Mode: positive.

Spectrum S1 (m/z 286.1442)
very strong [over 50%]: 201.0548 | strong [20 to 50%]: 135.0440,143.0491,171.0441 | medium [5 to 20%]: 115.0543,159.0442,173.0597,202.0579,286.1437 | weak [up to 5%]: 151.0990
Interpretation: Putatively Piperine (C17H19NO3, [M+H]+): C(C=CC(=O)N1CCCCC1)=Cc1ccc2c(c1)OCO2 No standard was run, so an isomer is possible. Compound class: Alkaloids and derivatives. RT = 6.2 min.
Peak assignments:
286.1437 precursor
201.0548 C12H9O3+ (*C(=O)C=CC=Cc1ccc2c(c1)OCO2)
173.0597 C11H9O2+ (*C=CC=Cc1ccc2c(c1)OCO2)
171.0441 C11H7O2+
159.0442 C10H7O2+
143.0491 C10H7O+
135.0440 C8H7O2+
115.0543 C9H7+

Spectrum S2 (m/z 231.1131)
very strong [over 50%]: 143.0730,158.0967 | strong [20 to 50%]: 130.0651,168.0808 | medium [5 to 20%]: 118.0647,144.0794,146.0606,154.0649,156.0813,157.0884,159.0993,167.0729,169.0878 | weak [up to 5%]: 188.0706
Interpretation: C13H14N2O2, seen as [M+H]+. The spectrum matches Tetrahydroharman-3-carboxylic acid, CC1NC(C(=O)O)Cc2c1[nH]c1ccccc21 (MSI level 2). RT = 3.2 min.
Peak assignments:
188.0706 C11H10NO2+
168.0808 C12H10N+
158.0967 C11H12N+
157.0884 C11H11N+•
156.0813 C11H10N+
154.0649 C11H8N+
146.0606 C9H8NO+
143.0730 C10H9N+•
130.0651 C9H8N+ indolylmethyl (quinolinium)
118.0647 C8H8N+

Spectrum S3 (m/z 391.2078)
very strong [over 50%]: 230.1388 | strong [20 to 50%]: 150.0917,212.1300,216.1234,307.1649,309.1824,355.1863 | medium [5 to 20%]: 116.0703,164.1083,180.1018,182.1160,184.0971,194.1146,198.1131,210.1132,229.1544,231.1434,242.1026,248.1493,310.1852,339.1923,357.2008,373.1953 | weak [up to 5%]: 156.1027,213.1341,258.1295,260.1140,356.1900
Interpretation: Ion C17H31N2O8+, likely [M+H]+ of C17H30N2O8; structure open. Class: Carboxylic acids and derivatives. Confidence 0.96. RT = 3.0 min.
Peak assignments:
355.1863 C17H27N2O6+
307.1649 C16H23N2O4+
260.1140 C11H18NO6+
248.1493 C11H22NO5+
242.1026 C11H16NO5+
230.1388 C11H20NO4+
229.1544 C11H21N2O3+
216.1234 C10H18NO4+
212.1300 C14H16N2+•
210.1132 C11H16NO3+
198.1131 C10H16NO3+
184.0971 C9H14NO3+
180.1018 C10H14NO2+
156.1027 C8H14NO2+
150.0917 C9H12NO+
116.0703 C5H10NO2+
Ranked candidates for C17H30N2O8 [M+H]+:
CC(C)CC(NCC(=O)C(O)C(O)C(O)CO)C(=O)N1CCCC1C(=O)O (in silico), p=12%
CCC(C)C(NCC(=O)C(O)C(O)C(O)CO)C(=O)N1CCCC1C(=O)O (in silico), p=4%
something else, p=84%

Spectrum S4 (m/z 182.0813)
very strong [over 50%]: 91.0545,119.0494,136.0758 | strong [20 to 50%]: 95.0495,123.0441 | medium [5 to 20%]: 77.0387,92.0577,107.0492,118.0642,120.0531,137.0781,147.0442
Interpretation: [M+H]+ of Tyrosine (C9H11NO3); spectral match. NC(Cc1ccc(O)cc1)C(=O)O Regioisomers cannot be ruled out by MS2. (Organic acids and derivatives > Carboxylic acids and derivatives). RT = 0.4 min.
Peak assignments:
147.0442 C9H7O2+
136.0758 C8H10NO+ tyrosine immonium
123.0441 C7H7O2+
119.0494 C8H7O+
107.0492 C7H7O+ hydroxybenzyl
95.0495 C6H7O+ (*c1ccc(O)cc1)
91.0545 C7H7+ benzyl/tropylium
77.0387 C6H5+ phenyl

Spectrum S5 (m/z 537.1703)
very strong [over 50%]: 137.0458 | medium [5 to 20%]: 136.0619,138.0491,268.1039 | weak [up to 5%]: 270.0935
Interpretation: The ion is C20H25N8O10+. Class: Purine nucleosides. Confidence 0.91. RT = 0.6 min.
Peak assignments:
270.0935 C7H16N3O8+
137.0458 C5H5N4O+
136.0619 C5H6N5+
Ranked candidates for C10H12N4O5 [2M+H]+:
Inosine, O=c1nc[nH]c2c1ncn2C1OC(CO)C(O)C1O, p=30%
something else, p=70%

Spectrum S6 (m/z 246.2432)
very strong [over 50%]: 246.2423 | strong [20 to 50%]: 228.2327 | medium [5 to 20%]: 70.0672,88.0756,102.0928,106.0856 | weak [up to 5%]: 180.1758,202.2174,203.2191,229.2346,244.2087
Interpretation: The ion is C14H32NO2+. Confidence 1.00. RT = 5.3 min.
Peak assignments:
246.2423 precursor
228.2327 C14H30NO+
202.2174 C12H28NO+
180.1758 C12H22N+

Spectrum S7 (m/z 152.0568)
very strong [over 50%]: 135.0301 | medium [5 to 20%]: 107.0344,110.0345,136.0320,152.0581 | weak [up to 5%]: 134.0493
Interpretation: The ion is C5H6N5O+. Class: Imidazopyrimidines. Confidence 1.00. RT = 0.5 min.
Peak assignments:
152.0581 precursor
135.0301 C5H3N4O+
110.0345 C4H4N3O+
107.0344 C4H3N4+

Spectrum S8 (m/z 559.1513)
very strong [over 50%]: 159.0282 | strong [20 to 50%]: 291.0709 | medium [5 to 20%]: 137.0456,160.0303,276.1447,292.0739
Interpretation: The ion is C20H24N8NaO10+. Class: Purine nucleosides. Confidence 0.99. RT = 0.6 min.
Ranked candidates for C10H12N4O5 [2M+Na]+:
Inosine, O=c1nc[nH]c2c1ncn2C1OC(CO)C(O)C1O, p=30%
something else, p=70%

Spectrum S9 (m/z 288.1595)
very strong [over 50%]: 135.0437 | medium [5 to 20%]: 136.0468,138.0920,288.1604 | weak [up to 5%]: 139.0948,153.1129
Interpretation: C17H21NO3, seen as [M+H]+. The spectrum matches Piperanine, C1CCCN(C(=O)C=CCCc2ccc3c(c2)OCO3)C1 (MSI level 2). RT = 6.2 min.
Peak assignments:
288.1604 precursor
138.0920 C8H12NO+ (*C=CC(=O)N1CCCCC1)
135.0437 C8H7O2+ methylenedioxybenzyl or methoxybenzoyl

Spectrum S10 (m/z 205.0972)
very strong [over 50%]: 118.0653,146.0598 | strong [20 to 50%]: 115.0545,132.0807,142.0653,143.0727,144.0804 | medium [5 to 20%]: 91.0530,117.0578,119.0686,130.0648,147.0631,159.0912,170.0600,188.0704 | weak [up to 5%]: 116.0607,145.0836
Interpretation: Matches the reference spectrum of Tryptophan. Formula C11H12N2O2, ion [M+H]+, structure NC(Cc1c[nH]c2ccccc12)C(=O)O. RT = 1.8 min.
Peak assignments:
188.0704 C11H10NO2+
170.0600 C11H8NO+
159.0912 C10H11N2+ tryptophan immonium
146.0598 C9H8NO+
144.0804 C10H10N+
143.0727 C10H9N+•
142.0653 C10H8N+
132.0807 C9H10N+ (*Cc1c[nH]c2ccccc12)
130.0648 C9H8N+ indolylmethyl (quinolinium)
118.0653 C8H8N+ (*c1c[nH]c2ccccc12)
117.0578 C8H7N+•
115.0545 C9H7+

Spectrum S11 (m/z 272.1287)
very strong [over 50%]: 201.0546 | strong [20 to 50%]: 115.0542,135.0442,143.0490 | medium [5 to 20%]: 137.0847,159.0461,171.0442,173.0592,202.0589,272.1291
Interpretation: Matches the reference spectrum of Piperyline. Formula C16H17NO3, ion [M+H]+, structure O=C(C=CC=Cc1ccc2c(c1)OCO2)N1CCCC1. Belongs to Benzodioxoles. RT = 5.8 min.
Peak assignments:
272.1291 precursor
201.0546 C12H9O3+ (*C(=O)C=CC=Cc1ccc2c(c1)OCO2)
173.0592 C11H9O2+ (*C=CC=Cc1ccc2c(c1)OCO2)
171.0442 C11H7O2+
143.0490 C10H7O+
135.0442 C8H7O2+
115.0542 C9H7+

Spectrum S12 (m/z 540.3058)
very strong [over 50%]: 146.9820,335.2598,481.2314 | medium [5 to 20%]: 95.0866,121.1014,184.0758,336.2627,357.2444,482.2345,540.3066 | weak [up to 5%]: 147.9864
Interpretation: Ion C26H48NNaO7P+, likely [M+Na]+ of C26H48NO7P; structure open. Class: Glycerophospholipids. Confidence 0.98. RT = 6.6 min.
Peak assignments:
540.3066 precursor
481.2314 C23H39NaO7P+
184.0758 C12H10NO+
146.9820 C2H5NaO4P+
121.1014 C9H13+
95.0866 C7H11+

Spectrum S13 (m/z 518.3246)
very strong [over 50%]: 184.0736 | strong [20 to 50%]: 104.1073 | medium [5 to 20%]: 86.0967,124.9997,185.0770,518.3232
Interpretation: LPC 18:3, C26H48NO7P, [M+H]+; lysophosphatidylcholine by its class-specific fragments. RT = 6.7 min.
Peak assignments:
518.3232 precursor
184.0736 C5H15NO4P+
124.9997 C2H6O4P+
104.1073 C5H14NO+
86.0967 C5H12N+

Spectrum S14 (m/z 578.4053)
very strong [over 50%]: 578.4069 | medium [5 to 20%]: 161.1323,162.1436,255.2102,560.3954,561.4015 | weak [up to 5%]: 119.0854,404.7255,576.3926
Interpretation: The ion is C33H56NO7+. Class: Steroids and steroid derivatives. Confidence 0.91. RT = 4.8 min.
Peak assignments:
578.4069 precursor
561.4015 C33H55NO6+•
560.3954 C33H54NO6+
255.2102 C19H27+
161.1323 C12H17+
119.0854 C9H11+

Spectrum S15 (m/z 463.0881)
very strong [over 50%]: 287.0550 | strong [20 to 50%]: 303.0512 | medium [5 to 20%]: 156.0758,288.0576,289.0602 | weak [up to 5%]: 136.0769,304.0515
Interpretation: The ion is C21H19O12+. Class: Flavonoids. Confidence 0.99. RT = 4.1 min.
Peak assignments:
303.0512 C15H11O7+
287.0550 C15H11O6+
Ranked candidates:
O=C(O)C1OC(Oc2cc3c(O)cc(O)cc3[o+]c2-c2ccc(O)c(O)c2)C(O)C(O)C1O as [M]+, p=10%
O=C(O)C1OC(Oc2cc(O)c3cc(O)c(-c4ccc(O)c(O)c4)[o+]c3c2)C(O)C(O)C1O as [M]+, p=5%
Luteolin 7-glucuronide, O=C(O)C1OC(Oc2cc(O)c3c(=O)cc(-c4ccc(O)c(O)c4)oc3c2)C(O)C(O)C1O as [M+H]+, p=4%
something else, p=81%

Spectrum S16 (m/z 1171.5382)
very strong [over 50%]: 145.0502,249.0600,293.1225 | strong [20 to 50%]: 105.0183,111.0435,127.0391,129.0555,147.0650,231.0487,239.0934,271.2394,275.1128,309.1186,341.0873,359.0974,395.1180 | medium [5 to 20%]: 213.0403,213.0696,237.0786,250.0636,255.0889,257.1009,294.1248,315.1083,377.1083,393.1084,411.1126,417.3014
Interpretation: The ion is C53H87O28+. Class: Prenol lipids. Confidence 0.91. RT = 5.3 min.
Peak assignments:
417.3014 C26H41O4+
411.1126 C15H23O13+
395.1180 C15H23O12+
377.1083 C15H21O11+
359.0974 C15H19O10+
341.0873 C15H17O9+
315.1083 C14H19O8+
309.1186 C12H21O9+
293.1225 C12H21O8+
275.1128 C12H19O7+
249.0600 C9H13O8+
213.0696 C17H9+
213.0403 C9H9O6+
147.0650 C6H11O4+
145.0502 C6H9O4+
129.0555 C6H9O3+
127.0391 C6H7O3+
111.0435 C6H7O2+
105.0183 C3H5O4+

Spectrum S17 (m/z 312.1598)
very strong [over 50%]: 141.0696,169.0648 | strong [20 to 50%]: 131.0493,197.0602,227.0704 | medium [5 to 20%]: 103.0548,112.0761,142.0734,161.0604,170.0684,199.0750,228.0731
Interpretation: The ion is C19H22NO3+. Confidence 1.00. RT = 6.7 min.
Peak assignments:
227.0704 C14H11O3+
199.0750 C13H11O2+
197.0602 C13H9O2+
169.0648 C12H9O+
161.0604 C10H9O2+
141.0696 C11H9+
131.0493 C9H7O+
112.0761 C6H10NO+
103.0548 C8H7+

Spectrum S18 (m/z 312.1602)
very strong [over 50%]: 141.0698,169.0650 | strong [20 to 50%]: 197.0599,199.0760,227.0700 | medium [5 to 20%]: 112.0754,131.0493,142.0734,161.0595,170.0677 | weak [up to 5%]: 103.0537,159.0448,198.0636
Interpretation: The ion is C19H22NO3+. Class: Benzodioxoles. Confidence 1.00. RT = 6.8 min.
Peak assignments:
227.0700 C14H11O3+
199.0760 C13H11O2+
197.0599 C13H9O2+
169.0650 C12H9O+
161.0595 C10H9O2+
159.0448 C10H7O2+
141.0698 C11H9+
131.0493 C9H7O+
112.0754 C6H10NO+
103.0537 C8H7+

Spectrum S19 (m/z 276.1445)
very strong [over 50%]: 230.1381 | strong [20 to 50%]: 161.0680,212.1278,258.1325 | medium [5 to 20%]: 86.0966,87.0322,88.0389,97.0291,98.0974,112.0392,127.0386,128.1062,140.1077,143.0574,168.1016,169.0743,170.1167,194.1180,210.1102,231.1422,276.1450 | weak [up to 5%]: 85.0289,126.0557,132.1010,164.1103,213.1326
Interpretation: The ion is C12H22NO6+. Class: Carboxylic acids and derivatives. Confidence 1.00. RT = 0.5 min.
Peak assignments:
276.1450 precursor
230.1381 C11H20NO4+
212.1278 C11H18NO3+
194.1180 C11H16NO2+
168.1016 C9H14NO2+
140.1077 C8H14NO+
128.1062 C7H14NO+
127.0386 C6H7O3+
126.0557 C6H8NO2+
112.0392 C5H6NO2+
98.0974 C6H12N+
97.0291 C5H5O2+
88.0389 C3H6NO2+
86.0966 C5H12N+
85.0289 C4H5O2+

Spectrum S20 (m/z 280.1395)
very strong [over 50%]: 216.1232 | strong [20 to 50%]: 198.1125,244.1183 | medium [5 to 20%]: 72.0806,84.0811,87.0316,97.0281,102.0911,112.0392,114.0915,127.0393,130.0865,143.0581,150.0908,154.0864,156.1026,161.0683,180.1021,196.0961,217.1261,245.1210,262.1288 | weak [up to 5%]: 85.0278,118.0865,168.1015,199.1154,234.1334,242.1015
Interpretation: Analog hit: a known compound | CC(C)(C)C(N)C(=O)OCC(=O)C(O)C(O)C(O)CO | [M+H]+ | delta -14.0157 | -CH2. Ion C11H22NO7+, neutral C11H21NO7. The scaffold is a hypothesis. RT = 0.4 min.
Peak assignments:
262.1288 C11H20NO6+
244.1183 C11H18NO5+
234.1334 C10H20NO5+
216.1232 C10H18NO4+
198.1125 C10H16NO3+
196.0961 C10H14NO3+
168.1015 C9H14NO2+
156.1026 C8H14NO2+
154.0864 C8H12NO2+
150.0908 C9H12NO+
130.0865 C6H12NO2+
118.0865 C5H12NO2+
114.0915 C6H12NO+
102.0911 C5H12NO+
97.0281 C5H5O2+
85.0278 C4H5O2+
84.0811 C5H10N+
72.0806 C4H10N+

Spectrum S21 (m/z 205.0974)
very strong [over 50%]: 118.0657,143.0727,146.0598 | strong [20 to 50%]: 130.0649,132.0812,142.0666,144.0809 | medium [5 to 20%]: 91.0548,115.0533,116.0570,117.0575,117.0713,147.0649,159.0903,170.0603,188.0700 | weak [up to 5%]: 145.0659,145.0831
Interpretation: C11H12N2O2, seen as [M+H]+. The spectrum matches Tryptophan, NC(Cc1c[nH]c2ccccc12)C(=O)O (MSI level 2). RT = 1.7 min.
Peak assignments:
188.0700 C11H10NO2+
170.0603 C11H8NO+
146.0598 C9H8NO+
144.0809 C10H10N+
143.0727 C10H9N+•
132.0812 C9H10N+ (*Cc1c[nH]c2ccccc12)
130.0649 C9H8N+ indolylmethyl (quinolinium)
118.0657 C8H8N+ (*c1c[nH]c2ccccc12)
117.0575 C8H7N+•
115.0533 C9H7+
91.0548 C7H7+

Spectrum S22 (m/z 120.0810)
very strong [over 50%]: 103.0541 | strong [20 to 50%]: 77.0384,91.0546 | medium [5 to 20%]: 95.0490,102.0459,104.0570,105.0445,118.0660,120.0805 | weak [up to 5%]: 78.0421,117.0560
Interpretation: The ion is C8H10N+. Confidence 1.00. RT = 0.8 min.
Peak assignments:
120.0805 precursor
103.0541 C8H7+
91.0546 C7H7+
77.0384 C6H5+

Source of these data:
Source given for the study: food metagenome
MS platform: maXis
Study design: Untargeted metabolomics of food samples from a human diet study, extracted with ethanol and analysed by LC-MS on a QTOF instrument.
Preparation in this study: Ethanol extraction; C18 reversed-phase UPLC with Bruker maXis Impact QTOF mass spectrometry.
This injection: method: C18 RP-UPLC, Bruker maXis Impact QTOF; material: food; extract: ethanol
Study: ONR - Human Diet - QTOF
MassIVE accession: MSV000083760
